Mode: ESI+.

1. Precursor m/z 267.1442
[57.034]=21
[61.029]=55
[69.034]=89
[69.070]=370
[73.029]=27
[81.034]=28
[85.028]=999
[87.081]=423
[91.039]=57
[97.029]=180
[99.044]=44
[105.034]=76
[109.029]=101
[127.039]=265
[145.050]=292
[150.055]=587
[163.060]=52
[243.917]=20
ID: Ion C11H23O7+, likely [M+H]+ of C11H22O7; structure open. Class: Fatty Acyls. (p = 0.96). Observed at 4.9 min. CE 30.
Peaks:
m/z 163.060 C6H11O5+
m/z 145.050 C6H9O4+
m/z 127.039 C6H7O3+
m/z 109.029 C6H5O2+
m/z 105.034 C7H5O+
m/z 99.044 C5H7O2+
m/z 97.029 C5H5O2+
m/z 91.039 C3H7O3+
m/z 87.081 C5H11O+
m/z 85.028 C4H5O2+
m/z 69.070 C5H9+
m/z 69.034 C4H5O+
m/z 61.029 C2H5O2+
Structure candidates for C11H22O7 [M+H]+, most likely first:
2-(hydroxymethyl)-6-(4-hydroxypentoxy)oxane-3,4,5-triol, CC(O)CCCOC1OC(CO)C(O)C(O)C1O (0.15)
CC(CCO)COC1OC(CO)C(O)C(O)C1O (in silico) (0.03)
none of these (0.82)

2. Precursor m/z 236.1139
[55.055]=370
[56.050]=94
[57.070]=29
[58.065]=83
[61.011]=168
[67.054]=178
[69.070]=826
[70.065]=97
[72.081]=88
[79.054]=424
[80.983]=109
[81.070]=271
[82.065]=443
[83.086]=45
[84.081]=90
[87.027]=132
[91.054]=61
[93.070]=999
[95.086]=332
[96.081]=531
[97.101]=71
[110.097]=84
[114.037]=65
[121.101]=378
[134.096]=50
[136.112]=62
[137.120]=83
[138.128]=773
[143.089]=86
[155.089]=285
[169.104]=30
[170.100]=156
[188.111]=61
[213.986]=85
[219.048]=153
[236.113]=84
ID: Tentative composition C10H22NOS2+. (p = 0.58). Observed at 4.9 min. CE 30.
Peaks:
m/z 236.113 C10H22NOS2+ precursor
m/z 188.111 C9H18NOS+
m/z 170.100 C9H16NS+
m/z 155.089 C9H15S+
m/z 143.089 C8H15S+
m/z 138.128 C9H16N+
m/z 136.112 C9H14N+
m/z 121.101 C9H13+
m/z 114.037 C5H8NS+
m/z 110.097 C7H12N+
m/z 97.101 C7H13+
m/z 96.081 C6H10N+
m/z 95.086 C7H11+
m/z 93.070 C7H9+
m/z 91.054 C7H7+
m/z 87.027 C4H7S+
m/z 84.081 C5H10N+
m/z 83.086 C6H11+
m/z 82.065 C5H8N+
m/z 81.070 C6H9+
m/z 80.983 CH5S2+
m/z 79.054 C6H7+
m/z 72.081 C4H10N+
m/z 70.065 C4H8N+
m/z 69.070 C5H9+
m/z 67.054 C5H7+
m/z 61.011 C2H5S+
m/z 58.065 C3H8N+
m/z 56.050 C3H6N+
m/z 55.055 C4H7+

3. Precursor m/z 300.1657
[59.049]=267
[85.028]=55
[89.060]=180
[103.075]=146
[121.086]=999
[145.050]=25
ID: Composition C11H26NO8+; not identified further. (p = 1.00). Observed at 4.9 min. CE 30.
Peaks:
m/z 121.086 C5H13O3+
m/z 103.075 C5H11O2+
m/z 89.060 C4H9O2+
m/z 85.028 C4H5O2+
m/z 59.049 C3H7O+

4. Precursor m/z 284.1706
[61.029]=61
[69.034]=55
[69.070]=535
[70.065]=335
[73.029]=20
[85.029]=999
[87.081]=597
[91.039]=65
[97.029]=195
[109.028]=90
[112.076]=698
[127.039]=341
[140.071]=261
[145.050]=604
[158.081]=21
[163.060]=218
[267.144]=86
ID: Composition C11H26NO7+; not identified further. Class: Fatty Acyls. (p = 1.00). Observed at 4.9 min. CE 30.
Peaks:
m/z 267.144 C11H23O7+
m/z 145.050 C6H9O4+
m/z 127.039 C6H7O3+
m/z 109.028 C6H5O2+
m/z 97.029 C5H5O2+
m/z 91.039 C3H7O3+
m/z 87.081 C5H11O+
m/z 85.029 C4H5O2+
m/z 69.070 C5H9+
m/z 69.034 C4H5O+
m/z 61.029 C2H5O2+

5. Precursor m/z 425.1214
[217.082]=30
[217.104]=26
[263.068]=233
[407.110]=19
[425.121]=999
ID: Ion C18H26KO9+, likely [M+K]+ of C18H26O9; structure open. This ion alone may not settle the call. (p = 0.92). Observed at 4.9 min. CE 30.
Peaks:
m/z 425.121 C18H26KO9+ precursor
m/z 407.110 C18H24KO8+
m/z 263.068 C12H16KO4+

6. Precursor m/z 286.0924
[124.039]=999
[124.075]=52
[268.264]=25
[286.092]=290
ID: Ion C12H16NO7+, likely [M+H]+ of C12H15NO7; structure open. Class: Pyridines and derivatives. (p = 0.98). Observed at 4.9 min. CE 30.
Peaks:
m/z 286.092 C12H16NO7+ precursor
m/z 124.075 C7H10NO+
m/z 124.039 C6H6NO2+
Structure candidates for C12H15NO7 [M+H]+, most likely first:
O=CC(O)C(O)C(O)C(O)COC(=O)c1ccncc1 (0.26)
Buchananine, O=C(OCC1OC(O)C(O)C(O)C1O)c1cccnc1 (0.06)
none of these (0.68)

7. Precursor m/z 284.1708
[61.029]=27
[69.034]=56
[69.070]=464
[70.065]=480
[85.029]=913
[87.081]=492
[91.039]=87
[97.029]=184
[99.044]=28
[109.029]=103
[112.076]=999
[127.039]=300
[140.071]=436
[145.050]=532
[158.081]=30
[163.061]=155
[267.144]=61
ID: Composition C11H26NO7+; not identified further. Class: Fatty Acyls. (p = 1.00). Observed at 4.9 min. CE 30.
Peaks:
m/z 267.144 C11H23O7+
m/z 145.050 C6H9O4+
m/z 127.039 C6H7O3+
m/z 109.029 C6H5O2+
m/z 97.029 C5H5O2+
m/z 91.039 C3H7O3+
m/z 87.081 C5H11O+
m/z 85.029 C4H5O2+
m/z 69.070 C5H9+
m/z 69.034 C4H5O+

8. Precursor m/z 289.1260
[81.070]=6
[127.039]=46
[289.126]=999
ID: Ion C11H22NaO7+, likely [M+Na]+ of C11H22O7; structure open. Class: Fatty Acyls. This ion alone may not settle the call. (p = 0.92). Observed at 4.9 min. CE 30.
Peaks:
m/z 289.126 C11H22NaO7+ precursor
m/z 127.039 C6H7O3+
m/z 81.070 C6H9+

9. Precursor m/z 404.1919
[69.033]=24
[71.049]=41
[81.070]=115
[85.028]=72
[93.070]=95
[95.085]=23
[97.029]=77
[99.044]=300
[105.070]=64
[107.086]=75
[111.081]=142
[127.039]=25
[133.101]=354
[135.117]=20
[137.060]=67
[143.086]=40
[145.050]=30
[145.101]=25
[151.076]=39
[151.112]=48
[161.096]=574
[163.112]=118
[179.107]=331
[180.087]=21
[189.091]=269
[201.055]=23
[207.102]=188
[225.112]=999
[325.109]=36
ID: Ion C18H30NO9+, likely [M+NH4]+ of C18H26O9; structure open. (p = 1.00). Observed at 4.9 min. CE 30.
Peaks:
m/z 225.112 C12H17O4+
m/z 207.102 C12H15O3+
m/z 189.091 C12H13O2+
m/z 179.107 C11H15O2+
m/z 163.112 C11H15O+
m/z 161.096 C11H13O+
m/z 151.112 C10H15O+
m/z 137.060 C8H9O2+
m/z 133.101 C10H13+
m/z 111.081 C7H11O+
m/z 107.086 C8H11+
m/z 105.070 C8H9+
m/z 99.044 C5H7O2+
m/z 97.029 C5H5O2+
m/z 93.070 C7H9+
m/z 85.028 C4H5O2+
m/z 81.070 C6H9+
m/z 71.049 C4H7O+

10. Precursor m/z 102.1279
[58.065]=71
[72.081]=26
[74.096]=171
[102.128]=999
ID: Ion C6H16N+, likely [M+H]+ of C6H15N; structure open. Class: Organonitrogen compounds. (p = 0.92). Observed at 4.9 min. CE 30.
Peaks:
m/z 102.128 C6H16N+ precursor
m/z 74.096 C4H12N+
m/z 72.081 C4H10N+
m/z 58.065 C3H8N+
Structure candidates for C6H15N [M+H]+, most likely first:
Triethylamine, CCN(CC)CC (0.45)
none of these (0.55)

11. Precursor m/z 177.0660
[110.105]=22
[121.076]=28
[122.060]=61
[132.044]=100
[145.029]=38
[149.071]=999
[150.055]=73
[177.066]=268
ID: Ion C9H9N2O2+, likely [M+H]+ of C9H8N2O2; structure open. Class: Indoles and derivatives. (p = 0.93). Observed at 4.9 min. CE 30.
Peaks:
m/z 177.066 C9H9N2O2+ precursor
m/z 150.055 C8H8NO2+
m/z 149.071 C8H9N2O+
m/z 132.044 C8H6NO+
m/z 122.060 C7H8NO+
Structure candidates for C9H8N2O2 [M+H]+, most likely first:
N-(5-hydroxy-1H-indol-3-yl)formamide, O=CNc1c[nH]c2ccc(O)cc12 (0.48)
N-(4-hydroxy-1H-indol-3-yl)formamide, O=CNc1c[nH]c2cccc(O)c12 (0.04)
none of these (0.48)

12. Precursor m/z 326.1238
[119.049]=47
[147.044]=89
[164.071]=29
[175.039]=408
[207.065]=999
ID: Composition C15H20NO7+; not identified further. (p = 1.00). Observed at 4.9 min. CE 30.
Peaks:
m/z 207.065 C11H11O4+
m/z 175.039 C10H7O3+
m/z 147.044 C9H7O2+
m/z 119.049 C8H7O+

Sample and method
Sample origin: Arabidopsis thaliana
MS platform: Thermo Q Exactive HF hybrid Orbitrap
Sample: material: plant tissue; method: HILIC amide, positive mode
Project: Arabidopsis Nit1 knockout metabolomics
